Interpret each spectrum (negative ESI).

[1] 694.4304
strong (>30%): 171.103 [C9H15O3-] 255.233 [C16H31O2-] 634.410 [C32H61NO9P- loss of C2H4O2] 694.433 [C34H65NO11P- precursor]
medium (5-30%): 648.426 [C33H63NO9P- loss of CH2O2]
weak (<5%): 152.996 185.118 480.310
Result: Ion formula C34H65NO11P-; adduct and structure open. Likely class: Glycerophospholipids.

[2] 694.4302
strong (>30%): 171.103 [C9H15O3-] 255.233 [C16H31O2-] 634.409 [C32H61NO9P- loss of C2H4O2] 694.431 [C34H65NO11P- precursor]
weak (<5%): 78.959 127.113 152.996 168.043 185.119 [C10H17O3-] 224.070 480.309 [C23H47NO7P-] 648.425 [C33H63NO9P- loss of CH2O2]
Result: Ion formula C34H65NO11P-; adduct and structure open.

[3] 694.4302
strong (>30%): 171.103 [C9H15O3-] 255.233 [C16H31O2-] 634.409 [C32H61NO9P- loss of C2H4O2] 694.433 [C34H65NO11P- precursor]
medium (5-30%): 279.233 [C18H31O2-] 648.425 [C33H63NO9P- loss of CH2O2]
Result: Ion formula C34H65NO11P-; adduct and structure open. Likely class: Glycerophospholipids.

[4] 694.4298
strong (>30%): 171.103 [C9H15O3-] 255.233 [C16H31O2-] 634.410 [C32H61NO9P- loss of C2H4O2] 694.427 [C34H65NO11P- precursor]
medium (5-30%): 579.331 [C28H52O10P-] 648.426 [C33H63NO9P- loss of CH2O2]
weak (<5%): 152.996 168.043 185.118 187.097 224.070 480.311
Result: Ion formula C34H65NO11P-; adduct and structure open. Likely class: Glycerophospholipids.

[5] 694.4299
strong (>30%): 171.103 [C9H15O3-] 255.233 [C16H31O2-] 634.410 [C32H61NO9P- loss of C2H4O2]
medium (5-30%): 152.996 [C3H6O5P-] 579.331 [C28H52O10P-]
weak (<5%): 125.097 [C8H13O-] 127.113 168.043 185.119 187.098 224.069 480.310 648.427 [C33H63NO9P- loss of CH2O2]
Result: Ion formula C34H65NO11P-; adduct and structure open. Likely class: Glycerophospholipids.

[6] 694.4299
strong (>30%): 171.103 [C9H15O3-] 255.233 [C16H31O2-] 634.410 [C32H61NO9P- loss of C2H4O2]
medium (5-30%): 125.097 [C8H13O-] 152.996 [C3H6O5P-]
Result: Ion formula C34H65NO11P-; adduct and structure open. Likely class: Glycerophospholipids.

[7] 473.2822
strong (>30%): 205.160 [C14H21O-] 473.283 [C28H42O4P- precursor]
medium (5-30%): 457.251 [C27H38O4P- loss of CH4]
weak (<5%): 62.964 78.959 [O3P-] 189.128 210.100 267.114 443.237 458.256
Result: Likely formula C28H43O4P ([M-H]-, ion C28H42O4P-).
Candidates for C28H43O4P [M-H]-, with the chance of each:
- 0.44 bis(2,4-ditert-butylphenyl) hydrogen phosphate, CC(C)(C)c1ccc(OP(=O)(O)Oc2ccc(C(C)(C)C)cc2C(C)(C)C)c(C(C)(C)C)c1
- 0.11 bis(3,5-ditert-butyl-4-hydroxyphenyl)phosphinic acid, CC(C)(C)c1cc(P(=O)(O)c2cc(C(C)(C)C)c(O)c(C(C)(C)C)c2)cc(C(C)(C)C)c1O
- 0.04 bis(3,5-ditert-butylphenyl) hydrogen phosphate, CC(C)(C)c1cc(OP(=O)(O)Oc2cc(C(C)(C)C)cc(C(C)(C)C)c2)cc(C(C)(C)C)c1
- 0.41 none of these

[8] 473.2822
strong (>30%): 205.160 [C14H21O-] 473.283 [C28H42O4P- precursor]
medium (5-30%): 457.252 [C27H38O4P- loss of CH4]
weak (<5%): 78.959 [O3P-] 189.128 267.116 [C14H20O3P-]
Result: Likely formula C28H43O4P ([M-H]-, ion C28H42O4P-).
Candidates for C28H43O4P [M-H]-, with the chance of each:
- 0.44 bis(2,4-ditert-butylphenyl) hydrogen phosphate, CC(C)(C)c1ccc(OP(=O)(O)Oc2ccc(C(C)(C)C)cc2C(C)(C)C)c(C(C)(C)C)c1
- 0.11 bis(3,5-ditert-butyl-4-hydroxyphenyl)phosphinic acid, CC(C)(C)c1cc(P(=O)(O)c2cc(C(C)(C)C)c(O)c(C(C)(C)C)c2)cc(C(C)(C)C)c1O
- 0.04 bis(3,5-ditert-butylphenyl) hydrogen phosphate, CC(C)(C)c1cc(OP(=O)(O)Oc2cc(C(C)(C)C)cc(C(C)(C)C)c2)cc(C(C)(C)C)c1
- 0.41 none of these

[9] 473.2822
strong (>30%): 205.160 [C14H21O-] 473.283 [C28H42O4P- precursor]
medium (5-30%): 62.964 457.251 [C27H38O4P- loss of CH4]
weak (<5%): 78.959 [O3P-] 267.115 [C14H20O3P-]
Result: Likely formula C28H43O4P ([M-H]-, ion C28H42O4P-).
Candidates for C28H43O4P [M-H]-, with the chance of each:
- 0.44 bis(2,4-ditert-butylphenyl) hydrogen phosphate, CC(C)(C)c1ccc(OP(=O)(O)Oc2ccc(C(C)(C)C)cc2C(C)(C)C)c(C(C)(C)C)c1
- 0.11 bis(3,5-ditert-butyl-4-hydroxyphenyl)phosphinic acid, CC(C)(C)c1cc(P(=O)(O)c2cc(C(C)(C)C)c(O)c(C(C)(C)C)c2)cc(C(C)(C)C)c1O
- 0.04 bis(3,5-ditert-butylphenyl) hydrogen phosphate, CC(C)(C)c1cc(OP(=O)(O)Oc2cc(C(C)(C)C)cc(C(C)(C)C)c2)cc(C(C)(C)C)c1
- 0.41 none of these

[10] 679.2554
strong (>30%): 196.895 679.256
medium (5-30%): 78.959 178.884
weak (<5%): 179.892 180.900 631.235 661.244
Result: No annotation.

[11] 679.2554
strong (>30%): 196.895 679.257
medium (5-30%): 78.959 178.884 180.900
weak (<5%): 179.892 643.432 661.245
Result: Not annotated.

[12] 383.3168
strong (>30%): 383.317 [C23H43O4- precursor]
medium (5-30%): 321.316 [C22H41O- loss of CH2O3] 365.306 [C23H41O3- loss of H2O]
Result: Likely formula C23H44O4 ([M-H]-, ion C23H43O4-).

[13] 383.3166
strong (>30%): 321.316 [C22H41O- loss of CH2O3] 383.317 [C23H43O4- precursor]
medium (5-30%): 365.306 [C23H41O3- loss of H2O]
Result: Likely formula C23H44O4 ([M-H]-, ion C23H43O4-). Likely class: Fatty Acyls.

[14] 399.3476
strong (>30%): 399.348 [C24H47O4- precursor]
medium (5-30%): 353.343 [C23H45O2- loss of CH2O2]
weak (<5%): 115.921 323.332 [C22H43O- loss of C2H4O3]
Result: Ion formula C24H47O4-; adduct and structure open.

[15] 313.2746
strong (>30%): 267.269 [C18H35O- loss of CH2O2] 313.275 [C19H37O3- precursor]
medium (5-30%): 57.034 [C3H5O-]
weak (<5%): 69.034 [C4H5O-]
Result: Ion formula C19H37O3-; adduct and structure open.

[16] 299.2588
strong (>30%): 299.259 [C18H35O3- precursor]
medium (5-30%): 253.254 [C17H33O- loss of CH2O2]
weak (<5%): 251.237 281.249
Result: Ion formula C18H35O3-; adduct and structure open. Likely class: Fatty Acyls.

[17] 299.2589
strong (>30%): 299.259 [C18H35O3- precursor]
medium (5-30%): 253.254 [C17H33O- loss of CH2O2]
weak (<5%): 251.238 281.249
Result: Ion formula C18H35O3-; adduct and structure open.

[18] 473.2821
strong (>30%): 205.160 [C14H21O-] 473.283 [C28H42O4P- precursor]
medium (5-30%): 62.964 457.251 [C27H38O4P- loss of CH4]
weak (<5%): 78.959 [O3P-] 267.115 409.312 443.236
Result: Likely formula C28H43O4P ([M-H]-, ion C28H42O4P-).
Candidates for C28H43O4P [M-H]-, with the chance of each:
- 0.44 bis(2,4-ditert-butylphenyl) hydrogen phosphate, CC(C)(C)c1ccc(OP(=O)(O)Oc2ccc(C(C)(C)C)cc2C(C)(C)C)c(C(C)(C)C)c1
- 0.11 bis(3,5-ditert-butyl-4-hydroxyphenyl)phosphinic acid, CC(C)(C)c1cc(P(=O)(O)c2cc(C(C)(C)C)c(O)c(C(C)(C)C)c2)cc(C(C)(C)C)c1O
- 0.04 bis(3,5-ditert-butylphenyl) hydrogen phosphate, CC(C)(C)c1cc(OP(=O)(O)Oc2cc(C(C)(C)C)cc(C(C)(C)C)c2)cc(C(C)(C)C)c1
- 0.41 none of these

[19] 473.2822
strong (>30%): 473.283 [C28H42O4P- precursor]
weak (<5%): 62.964 205.159 [C14H21O-] 409.311 457.251 [C27H38O4P- loss of CH4]
Result: Ion formula C28H42O4P-; adduct and structure open.

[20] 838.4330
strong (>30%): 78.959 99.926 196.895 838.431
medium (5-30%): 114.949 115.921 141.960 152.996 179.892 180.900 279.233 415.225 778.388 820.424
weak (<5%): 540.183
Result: No confident match or formula.

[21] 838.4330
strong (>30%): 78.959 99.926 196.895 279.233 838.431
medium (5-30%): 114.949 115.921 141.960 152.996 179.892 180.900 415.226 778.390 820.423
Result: Unknown.

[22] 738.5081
strong (>30%): 279.233 [C18H31O2-]
medium (5-30%): 78.959 [O3P-] 476.278 [C23H43NO7P-] 738.510 [C41H73NO8P- precursor]
Result: Likely formula C41H74NO8P ([M-H]-, ion C41H73NO8P-). Likely class: Glycerophospholipids.
